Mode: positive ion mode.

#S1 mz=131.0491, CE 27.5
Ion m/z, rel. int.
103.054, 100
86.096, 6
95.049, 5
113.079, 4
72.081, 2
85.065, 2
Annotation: The ion is C9H7O+. (p = 1.00).
Ranked candidates for C9H8O2 [M+H-H2O]+: Cinnamic acid, O=C(O)C=Cc1ccccc1 (30%) | not listed (70%)
Fragment ions: 103.054: C8H7+

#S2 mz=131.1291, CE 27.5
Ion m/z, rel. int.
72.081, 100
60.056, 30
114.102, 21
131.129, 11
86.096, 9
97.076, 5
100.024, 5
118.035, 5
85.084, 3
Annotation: Best structure, with high confidence: Agmatine, N=C(N)NCCCCN (C5H14N4, [M+H]+). (p = 0.94).
Ranked candidates for C5H14N4 [M+H]+: Agmatine, N=C(N)NCCCCN (94%) | not listed (6%)
Fragment ions: 131.129: C5H15N4+ (precursor) | 114.102: C5H12N3+ | 72.081: C4H10N+ (piece *CCCCN)

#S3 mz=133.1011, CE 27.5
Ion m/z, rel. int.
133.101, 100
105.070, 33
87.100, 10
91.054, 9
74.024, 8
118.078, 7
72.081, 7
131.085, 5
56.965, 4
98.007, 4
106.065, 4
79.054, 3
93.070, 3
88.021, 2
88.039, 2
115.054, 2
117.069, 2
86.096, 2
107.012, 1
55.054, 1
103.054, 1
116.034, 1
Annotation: The ion is C10H13+. (p = 1.00).
Fragment ions: 133.101: C10H13+ (precursor) | 118.078: C9H10+• | 117.069: C9H9+ | 105.070: C8H9+ | 93.070: C7H9+ | 91.054: C7H7+ | 79.054: C6H7+

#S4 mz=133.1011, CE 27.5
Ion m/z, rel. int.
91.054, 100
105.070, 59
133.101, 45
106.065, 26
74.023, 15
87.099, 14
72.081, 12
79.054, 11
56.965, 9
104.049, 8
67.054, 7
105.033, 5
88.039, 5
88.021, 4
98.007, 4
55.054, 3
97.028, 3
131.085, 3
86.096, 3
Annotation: The ion is C10H13+. (p = 1.00).
Fragment ions: 133.101: C10H13+ (precursor) | 105.070: C8H9+ | 91.054: C7H7+ | 79.054: C6H7+ | 67.054: C5H7+

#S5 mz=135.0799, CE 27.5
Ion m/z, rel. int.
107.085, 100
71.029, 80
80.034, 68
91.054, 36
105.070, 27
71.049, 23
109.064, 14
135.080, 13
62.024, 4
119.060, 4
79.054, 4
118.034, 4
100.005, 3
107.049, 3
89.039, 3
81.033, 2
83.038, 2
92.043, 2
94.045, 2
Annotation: The ion is C9H11O+. (p = 0.98).
Ranked candidates for C9H10O [M+H]+: Cinnamic alcohol, OCC=Cc1ccccc1 (9%) | 2-Phenylpropanal, CC(C=O)c1ccccc1 (5%) | not listed (86%)
Fragment ions: 135.080: C9H11O+ (precursor) | 109.064: C7H9O+ | 107.085: C8H11+ | 105.070: C8H9+ | 91.054: C7H7+ | 71.049: C4H7O+

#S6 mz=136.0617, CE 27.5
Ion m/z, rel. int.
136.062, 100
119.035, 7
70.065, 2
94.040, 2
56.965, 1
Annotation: The ion is C5H6N5+. Likely class: Imidazopyrimidines. (p = 1.00).
Fragment ions: 136.062: C5H6N5+ (precursor) | 119.035: C5H3N4+ | 94.040: C4H4N3+

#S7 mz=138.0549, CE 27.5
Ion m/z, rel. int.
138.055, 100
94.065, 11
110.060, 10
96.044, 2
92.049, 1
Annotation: The ion is C7H8NO2+. (p = 1.00).
Fragment ions: 138.055: C7H8NO2+ (precursor) | 110.060: C6H8NO+ | 96.044: C5H6NO+ | 94.065: C6H8N+ | 92.049: C6H6N+

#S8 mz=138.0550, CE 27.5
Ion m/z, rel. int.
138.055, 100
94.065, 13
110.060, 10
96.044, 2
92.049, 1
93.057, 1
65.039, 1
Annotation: The ion is C7H8NO2+. (p = 1.00).
Fragment ions: 138.055: C7H8NO2+ (precursor) | 110.060: C6H8NO+ | 96.044: C5H6NO+ | 94.065: C6H8N+ | 92.049: C6H6N+ | 65.039: C5H5+

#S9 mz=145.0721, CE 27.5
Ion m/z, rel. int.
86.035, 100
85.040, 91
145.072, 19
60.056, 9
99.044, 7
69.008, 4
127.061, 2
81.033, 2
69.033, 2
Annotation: Ion C4H9N4O2+, likely [M+H]+ of C4H8N4O2; structure open. (p = 0.96).
Ranked candidates for C4H8N4O2 [M+H]+: CN1C(=O)NC(N)=NC1O (in silico) (19%) | 2,5-diamino-4-hydroxy-4,5-dihydro-1H-pyrimidin-6-one, NC1=NC(O)C(N)C(=O)N1 (5%) | not listed (76%)
Fragment ions: 145.072: C4H9N4O2+ (precursor) | 85.040: C3H5N2O+ | 69.008: C2HN2O+

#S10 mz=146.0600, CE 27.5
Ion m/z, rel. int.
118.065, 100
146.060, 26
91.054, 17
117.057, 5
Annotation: The ion is C9H8NO+. (p = 1.00).
Fragment ions: 146.060: C9H8NO+ (precursor) | 118.065: C8H8N+ | 91.054: C7H7+

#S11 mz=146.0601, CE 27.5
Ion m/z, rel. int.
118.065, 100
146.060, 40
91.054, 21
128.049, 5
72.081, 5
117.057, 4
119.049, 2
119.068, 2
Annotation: The ion is C9H8NO+. (p = 1.00).
Fragment ions: 146.060: C9H8NO+ (precursor) | 128.049: C9H6N+ | 118.065: C8H8N+ | 91.054: C7H7+

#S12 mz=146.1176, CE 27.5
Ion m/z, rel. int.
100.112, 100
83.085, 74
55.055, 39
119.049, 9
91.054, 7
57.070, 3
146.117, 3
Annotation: The ion is C7H16NO2+. Likely class: Carboxylic acids and derivatives. (p = 1.00).
Fragment ions: 146.117: C7H16NO2+ (precursor) | 100.112: C6H14N+ | 83.085: C6H11+ | 55.055: C4H7+

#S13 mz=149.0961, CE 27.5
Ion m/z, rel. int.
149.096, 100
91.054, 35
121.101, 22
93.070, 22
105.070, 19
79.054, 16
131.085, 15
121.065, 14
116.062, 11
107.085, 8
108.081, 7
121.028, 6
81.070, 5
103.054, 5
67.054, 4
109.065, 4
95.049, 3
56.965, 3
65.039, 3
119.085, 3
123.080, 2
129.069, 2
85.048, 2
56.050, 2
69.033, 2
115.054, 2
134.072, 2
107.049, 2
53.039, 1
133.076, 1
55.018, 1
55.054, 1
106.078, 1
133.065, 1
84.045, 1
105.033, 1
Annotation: The ion is C10H13O+. (p = 1.00).
Fragment ions: 149.096: C10H13O+ (precursor) | 131.085: C10H11+ | 123.080: C8H11O+ | 121.101: C9H13+ | 121.065: C8H9O+ | 119.085: C9H11+ | 116.062: C9H8+• | 115.054: C9H7+ | 109.065: C7H9O+ | 107.085: C8H11+ | 107.049: C7H7O+ | 105.070: C8H9+ | 103.054: C8H7+ | 95.049: C6H7O+ | 93.070: C7H9+ | 91.054: C7H7+ | 81.070: C6H9+ | 79.054: C6H7+ | 69.033: C4H5O+ | 67.054: C5H7+ | 65.039: C5H5+ | 53.039: C4H5+

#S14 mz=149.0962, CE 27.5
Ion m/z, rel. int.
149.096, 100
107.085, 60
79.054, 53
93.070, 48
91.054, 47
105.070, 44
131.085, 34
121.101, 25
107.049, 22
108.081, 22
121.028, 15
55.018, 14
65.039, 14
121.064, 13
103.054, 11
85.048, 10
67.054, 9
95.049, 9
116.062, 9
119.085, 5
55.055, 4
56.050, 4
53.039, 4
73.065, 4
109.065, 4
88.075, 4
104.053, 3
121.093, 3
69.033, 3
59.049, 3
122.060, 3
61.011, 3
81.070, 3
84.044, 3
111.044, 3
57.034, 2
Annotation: The ion is C10H13O+. (p = 1.00).
Fragment ions: 149.096: C10H13O+ (precursor) | 131.085: C10H11+ | 121.101: C9H13+ | 121.064: C8H9O+ | 119.085: C9H11+ | 116.062: C9H8+• | 109.065: C7H9O+ | 107.085: C8H11+ | 107.049: C7H7O+ | 105.070: C8H9+ | 103.054: C8H7+ | 95.049: C6H7O+ | 93.070: C7H9+ | 91.054: C7H7+ | 81.070: C6H9+ | 79.054: C6H7+ | 73.065: C4H9O+ | 69.033: C4H5O+ | 67.054: C5H7+ | 65.039: C5H5+ | 59.049: C3H7O+ | 57.034: C3H5O+ | 55.055: C4H7+ | 55.018: C3H3O+ | 53.039: C4H5+

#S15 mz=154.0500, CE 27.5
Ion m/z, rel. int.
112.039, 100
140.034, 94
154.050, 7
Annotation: Ion C7H8NO3+, likely [M+H]+ of C7H7NO3; structure open. (p = 0.98).
Fragment ions: 154.050: C7H8NO3+ (precursor) | 140.034: C6H6NO3+ | 112.039: C5H6NO2+

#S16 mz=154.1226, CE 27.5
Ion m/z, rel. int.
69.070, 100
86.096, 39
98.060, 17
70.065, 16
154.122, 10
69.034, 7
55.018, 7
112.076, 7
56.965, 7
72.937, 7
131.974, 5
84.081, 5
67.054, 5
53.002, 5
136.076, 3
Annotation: The ion is C9H16NO+. (p = 1.00).
Fragment ions: 154.122: C9H16NO+ (precursor) | 112.076: C6H10NO+ | 98.060: C5H8NO+ | 86.096: C5H12N+ | 84.081: C5H10N+ | 70.065: C4H8N+ | 69.070: C5H9+ | 69.034: C4H5O+ | 67.054: C5H7+ | 55.018: C3H3O+ | 53.002: C3HO+

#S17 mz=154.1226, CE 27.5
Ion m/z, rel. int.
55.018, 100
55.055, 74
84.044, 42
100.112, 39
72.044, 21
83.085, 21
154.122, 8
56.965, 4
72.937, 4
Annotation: The ion is C9H16NO+. (p = 1.00).
Fragment ions: 154.122: C9H16NO+ (precursor) | 100.112: C6H14N+ | 84.044: C4H6NO+ | 83.085: C6H11+ | 72.044: C3H6NO+ | 55.055: C4H7+ | 55.018: C3H3O+

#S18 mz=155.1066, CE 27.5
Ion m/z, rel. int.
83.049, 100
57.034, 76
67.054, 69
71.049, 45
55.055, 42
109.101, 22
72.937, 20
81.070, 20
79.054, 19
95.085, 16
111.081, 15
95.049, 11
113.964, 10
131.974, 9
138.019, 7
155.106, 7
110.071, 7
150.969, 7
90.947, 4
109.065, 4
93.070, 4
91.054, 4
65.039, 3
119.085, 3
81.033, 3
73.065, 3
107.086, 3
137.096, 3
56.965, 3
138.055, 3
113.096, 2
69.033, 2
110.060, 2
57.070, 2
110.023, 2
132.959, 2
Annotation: The ion is C9H15O2+. (p = 0.98).
Fragment ions: 155.106: C9H15O2+ (precursor) | 111.081: C7H11O+ | 109.101: C8H13+ | 109.065: C7H9O+ | 95.085: C7H11+ | 95.049: C6H7O+ | 83.049: C5H7O+ | 81.070: C6H9+ | 79.054: C6H7+ | 71.049: C4H7O+ | 67.054: C5H7+ | 57.034: C3H5O+ | 55.055: C4H7+

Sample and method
Organism listed for the study: Glycine max
Mass spectrometer: Q Exactive
Title: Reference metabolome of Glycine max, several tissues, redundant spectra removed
